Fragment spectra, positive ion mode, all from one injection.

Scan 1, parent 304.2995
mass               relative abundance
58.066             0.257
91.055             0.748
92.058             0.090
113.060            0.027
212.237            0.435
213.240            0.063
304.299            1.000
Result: Benzododecinium, CCCCCCCCCCCC[N+](C)(C)Cc1ccccc1 or a close isomer (C21H38N, [M]+). Likely class: Benzene and substituted derivatives. Estimated probability 0.96. Eluted at 18.1 min.
Structure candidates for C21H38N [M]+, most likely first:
- Benzododecinium, CCCCCCCCCCCC[N+](C)(C)Cc1ccccc1, p=96%
- something else, p=4%
Peaks:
- 304.299 = precursor
- 212.237 = C14H30N+ (loss of C7H8)
- 91.055 = C7H7+
- 58.066 = C3H8N+

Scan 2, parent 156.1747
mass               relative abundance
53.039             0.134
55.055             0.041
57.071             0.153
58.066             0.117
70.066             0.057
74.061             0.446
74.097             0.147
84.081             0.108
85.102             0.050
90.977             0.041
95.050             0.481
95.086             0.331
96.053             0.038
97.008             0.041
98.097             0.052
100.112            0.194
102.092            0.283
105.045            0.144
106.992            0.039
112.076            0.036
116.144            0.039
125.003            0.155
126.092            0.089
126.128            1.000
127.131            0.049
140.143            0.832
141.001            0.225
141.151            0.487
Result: The ion is C10H22N+. Estimated probability 1.00. Eluted at 9.2 min.
Structure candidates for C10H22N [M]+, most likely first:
- 1,1,4,4-tetramethylazepan-1-ium, CC1(C)CCC[N+](C)(C)CC1, p=9%
- 1,1,2,2,3,3-hexamethylpyrrolidin-1-ium, CC1(C)CC[N+](C)(C)C1(C)C, p=4%
- something else, p=87%
Peaks:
- 140.143 = C9H18N+ (loss of CH4)
- 126.128 = C8H16N+ (loss of C2H6)
- 100.112 = C6H14N+ (loss of C4H8)
- 98.097 = C6H12N+ (loss of C4H10)
- 85.102 = C6H13+ (loss of C4H9N)
- 84.081 = C5H10N+ (loss of C5H12)
- 74.097 = C4H12N+ (loss of C6H10)
- 70.066 = C4H8N+ (loss of C6H14)
- 58.066 = C3H8N+ (loss of C7H14)
- 57.071 = C4H9+ (loss of C6H13N)
- 55.055 = C4H7+
- 53.039 = C4H5+

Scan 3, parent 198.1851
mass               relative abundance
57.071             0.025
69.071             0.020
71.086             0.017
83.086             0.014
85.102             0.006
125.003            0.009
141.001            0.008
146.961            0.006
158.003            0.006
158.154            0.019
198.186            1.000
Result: The ion is C12H24NO+. Estimated probability 0.99. Eluted at 10.2 min.
Peaks:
- 198.186 = precursor
- 158.154 = C9H20NO+ (loss of C3H4)
- 85.102 = C6H13+
- 83.086 = C6H11+
- 71.086 = C5H11+
- 69.071 = C5H9+
- 57.071 = C4H9+

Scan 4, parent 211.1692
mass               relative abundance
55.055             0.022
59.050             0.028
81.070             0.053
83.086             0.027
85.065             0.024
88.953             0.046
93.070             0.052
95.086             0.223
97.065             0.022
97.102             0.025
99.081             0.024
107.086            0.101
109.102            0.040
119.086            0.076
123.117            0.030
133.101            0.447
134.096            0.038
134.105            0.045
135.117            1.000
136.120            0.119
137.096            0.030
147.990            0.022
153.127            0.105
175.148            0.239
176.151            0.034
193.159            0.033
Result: Ion C13H23O2+, likely [M+H]+ of C13H22O2; structure open. Estimated probability 0.98. Eluted at 10.1 min.
Peaks:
- 175.148 = C13H19+ (loss of 2 H2O)
- 153.127 = C10H17O+ (loss of C3H6O)
- 135.117 = C10H15+ (loss of C3H8O2)
- 133.101 = C10H13+ (loss of C3H10O2)
- 107.086 = C8H11+
- 95.086 = C7H11+
- 93.070 = C7H9+
- 81.070 = C6H9+

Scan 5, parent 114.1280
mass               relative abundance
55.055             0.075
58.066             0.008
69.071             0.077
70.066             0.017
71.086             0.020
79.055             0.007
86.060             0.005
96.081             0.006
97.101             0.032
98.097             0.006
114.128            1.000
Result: Ion C7H16N+, likely [M+H]+ of C7H15N; structure open. Estimated probability 0.99. Eluted at 9.5 min.
Structure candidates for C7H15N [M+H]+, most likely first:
- Azocane, C1CCCNCCC1, p=10%
- 2,6-Dimethylpiperidine, CC1CCCC(C)N1, p=4%
- hept-6-en-1-amine, C=CCCCCCN, p=3%
- N-ethenyl-3-methylbutan-1-amine, C=CNCCC(C)C, p=3%
- something else, p=80%
Peaks:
- 114.128 = precursor
- 98.097 = C6H12N+ (loss of CH4)
- 97.101 = C7H13+ (loss of NH3)
- 71.086 = C5H11+ (loss of C2H5N)
- 70.066 = C4H8N+ (loss of C3H8)
- 69.071 = C5H9+ (loss of C2H7N)
- 58.066 = C3H8N+ (loss of C4H8)
- 55.055 = C4H7+ (loss of C3H9N)

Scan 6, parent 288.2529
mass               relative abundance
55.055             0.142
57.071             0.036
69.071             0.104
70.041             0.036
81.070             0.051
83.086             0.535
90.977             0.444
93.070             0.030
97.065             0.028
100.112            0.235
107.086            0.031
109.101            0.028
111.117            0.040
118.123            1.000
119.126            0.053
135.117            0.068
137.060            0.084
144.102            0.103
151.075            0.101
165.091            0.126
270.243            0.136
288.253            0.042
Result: Ion C16H34NO3+, likely [M+H]+ of C16H33NO3; structure open. Estimated probability 0.95. Eluted at 10.8 min.
Peaks:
- 288.253 = precursor
- 270.243 = C16H32NO2+ (loss of H2O)
- 144.102 = C7H14NO2+
- 135.117 = C10H15+
- 118.123 = C6H16NO+
- 100.112 = C6H14N+
- 83.086 = C6H11+
- 81.070 = C6H9+
- 69.071 = C5H9+
- 55.055 = C4H7+

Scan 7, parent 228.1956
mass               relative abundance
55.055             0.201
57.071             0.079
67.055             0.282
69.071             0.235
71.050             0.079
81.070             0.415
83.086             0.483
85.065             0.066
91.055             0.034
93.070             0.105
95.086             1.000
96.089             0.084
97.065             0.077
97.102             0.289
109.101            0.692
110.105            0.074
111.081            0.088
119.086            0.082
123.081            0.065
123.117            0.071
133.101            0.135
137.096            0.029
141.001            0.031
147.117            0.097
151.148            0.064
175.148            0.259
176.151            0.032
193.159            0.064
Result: The ion is C13H26NO2+. Likely class: Fatty Acyls. Estimated probability 1.00. Eluted at 9.7 min.
Peaks:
- 193.159 = C13H21O+ (loss of H2O + NH3)
- 175.148 = C13H19+ (loss of 2 H2O + NH3)
- 151.148 = C11H19+ (loss of C2H7NO2)
- 147.117 = C11H15+ (loss of C2H11NO2)
- 133.101 = C10H13+ (loss of C3H13NO2)
- 123.117 = C9H15+
- 123.081 = C8H11O+
- 119.086 = C9H11+
- 111.081 = C7H11O+
- 109.101 = C8H13+
- 97.102 = C7H13+
- 97.065 = C6H9O+
- 95.086 = C7H11+
- 93.070 = C7H9+
- 85.065 = C5H9O+
- 83.086 = C6H11+
- 81.070 = C6H9+
- 71.050 = C4H7O+
- 69.071 = C5H9+
- 67.055 = C5H7+
- 57.071 = C4H9+
- 55.055 = C4H7+

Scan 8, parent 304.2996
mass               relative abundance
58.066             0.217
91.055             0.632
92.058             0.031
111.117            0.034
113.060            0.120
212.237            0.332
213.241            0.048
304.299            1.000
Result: Benzododecinium, CCCCCCCCCCCC[N+](C)(C)Cc1ccccc1 or a close isomer (C21H38N, [M]+). Likely class: Benzene and substituted derivatives. Estimated probability 0.95. Eluted at 18.5 min.
Structure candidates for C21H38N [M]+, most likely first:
- Benzododecinium, CCCCCCCCCCCC[N+](C)(C)Cc1ccccc1, p=95%
- something else, p=5%
Peaks:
- 304.299 = precursor
- 212.237 = C14H30N+ (loss of C7H8)
- 111.117 = C8H15+
- 91.055 = C7H7+
- 58.066 = C3H8N+

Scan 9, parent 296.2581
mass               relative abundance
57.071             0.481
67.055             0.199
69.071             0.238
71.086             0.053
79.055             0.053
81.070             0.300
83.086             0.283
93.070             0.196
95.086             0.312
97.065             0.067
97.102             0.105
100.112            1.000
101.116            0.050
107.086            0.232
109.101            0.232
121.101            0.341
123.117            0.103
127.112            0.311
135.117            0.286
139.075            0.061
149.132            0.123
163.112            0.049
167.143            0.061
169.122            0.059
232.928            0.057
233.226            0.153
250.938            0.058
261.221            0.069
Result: The ion is C18H34NO2+. Estimated probability 1.00. Eluted at 9.6 min.
Peaks:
- 261.221 = C18H29O+ (loss of H2O + NH3)
- 233.226 = C17H29+ (loss of CH5NO2)
- 169.122 = C10H17O2+
- 167.143 = C11H19O+
- 149.132 = C11H17+
- 139.075 = C8H11O2+
- 135.117 = C10H15+
- 127.112 = C8H15O+
- 123.117 = C9H15+
- 121.101 = C9H13+
- 109.101 = C8H13+
- 107.086 = C8H11+
- 100.112 = C6H14N+
- 97.102 = C7H13+
- 97.065 = C6H9O+
- 95.086 = C7H11+
- 93.070 = C7H9+
- 83.086 = C6H11+
- 81.070 = C6H9+
- 79.055 = C6H7+
- 71.086 = C5H11+
- 69.071 = C5H9+
- 67.055 = C5H7+
- 57.071 = C4H9+

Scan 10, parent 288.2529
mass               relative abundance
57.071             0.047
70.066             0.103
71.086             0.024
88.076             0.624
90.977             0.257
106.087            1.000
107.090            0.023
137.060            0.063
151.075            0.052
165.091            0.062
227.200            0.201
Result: [M+H]+, C16H33NO3, CCCCCCCCCCCC(=O)N(CCO)CCO, Lauryl diethanolamide [level 2] Branching and double-bond position are not determined by this spectrum. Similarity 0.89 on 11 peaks. Eluted at 13.7 min.
Peaks:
- 227.200 = C14H27O2+ (loss of C2H7NO)
- 106.087 = C4H12NO2+
- 88.076 = C4H10NO+
- 71.086 = C5H11+
- 70.066 = C4H8N+
- 57.071 = C4H9+

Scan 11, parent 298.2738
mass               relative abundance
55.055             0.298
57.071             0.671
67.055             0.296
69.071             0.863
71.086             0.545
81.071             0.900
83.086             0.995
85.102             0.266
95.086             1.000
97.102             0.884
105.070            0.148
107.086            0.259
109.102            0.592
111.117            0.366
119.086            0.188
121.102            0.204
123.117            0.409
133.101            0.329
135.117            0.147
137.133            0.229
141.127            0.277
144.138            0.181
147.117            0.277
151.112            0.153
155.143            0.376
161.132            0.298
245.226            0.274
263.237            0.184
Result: The ion is C18H36NO2+. Estimated probability 1.00. Eluted at 11.9 min.
Peaks:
- 263.237 = C18H31O+ (loss of H2O + NH3)
- 245.226 = C18H29+ (loss of 2 H2O + NH3)
- 161.132 = C12H17+
- 155.143 = C10H19O+
- 151.112 = C10H15O+
- 147.117 = C11H15+
- 144.138 = C8H18NO+
- 141.127 = C9H17O+
- 137.133 = C10H17+
- 135.117 = C10H15+
- 133.101 = C10H13+
- 123.117 = C9H15+
- 121.102 = C9H13+
- 119.086 = C9H11+
- 111.117 = C8H15+
- 109.102 = C8H13+
- 107.086 = C8H11+
- 105.070 = C8H9+
- 97.102 = C7H13+
- 95.086 = C7H11+
- 85.102 = C6H13+
- 83.086 = C6H11+
- 81.071 = C6H9+
- 71.086 = C5H11+
- 69.071 = C5H9+
- 67.055 = C5H7+
- 57.071 = C4H9+
- 55.055 = C4H7+

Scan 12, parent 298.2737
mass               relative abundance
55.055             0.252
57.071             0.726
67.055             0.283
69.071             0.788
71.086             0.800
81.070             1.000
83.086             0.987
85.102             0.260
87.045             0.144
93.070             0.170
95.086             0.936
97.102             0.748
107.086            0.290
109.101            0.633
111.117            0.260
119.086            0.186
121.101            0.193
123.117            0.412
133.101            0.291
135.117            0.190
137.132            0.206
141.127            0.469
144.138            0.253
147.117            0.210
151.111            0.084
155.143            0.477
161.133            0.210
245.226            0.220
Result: The ion is C18H36NO2+. Estimated probability 1.00. Eluted at 12.6 min.
Peaks:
- 245.226 = C18H29+ (loss of 2 H2O + NH3)
- 161.133 = C12H17+
- 155.143 = C10H19O+
- 151.111 = C10H15O+
- 147.117 = C11H15+
- 144.138 = C8H18NO+
- 141.127 = C9H17O+
- 137.132 = C10H17+
- 135.117 = C10H15+
- 133.101 = C10H13+
- 123.117 = C9H15+
- 121.101 = C9H13+
- 119.086 = C9H11+
- 111.117 = C8H15+
- 109.101 = C8H13+
- 107.086 = C8H11+
- 97.102 = C7H13+
- 95.086 = C7H11+
- 93.070 = C7H9+
- 87.045 = C4H7O2+
- 85.102 = C6H13+
- 83.086 = C6H11+
- 81.070 = C6H9+
- 71.086 = C5H11+
- 69.071 = C5H9+
- 67.055 = C5H7+
- 57.071 = C4H9+
- 55.055 = C4H7+

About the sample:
Source given for the study: Water
Method: in-house method, reversed-phase LC-HRMS
Material: drinking water passive sampler extract
Tags: Network
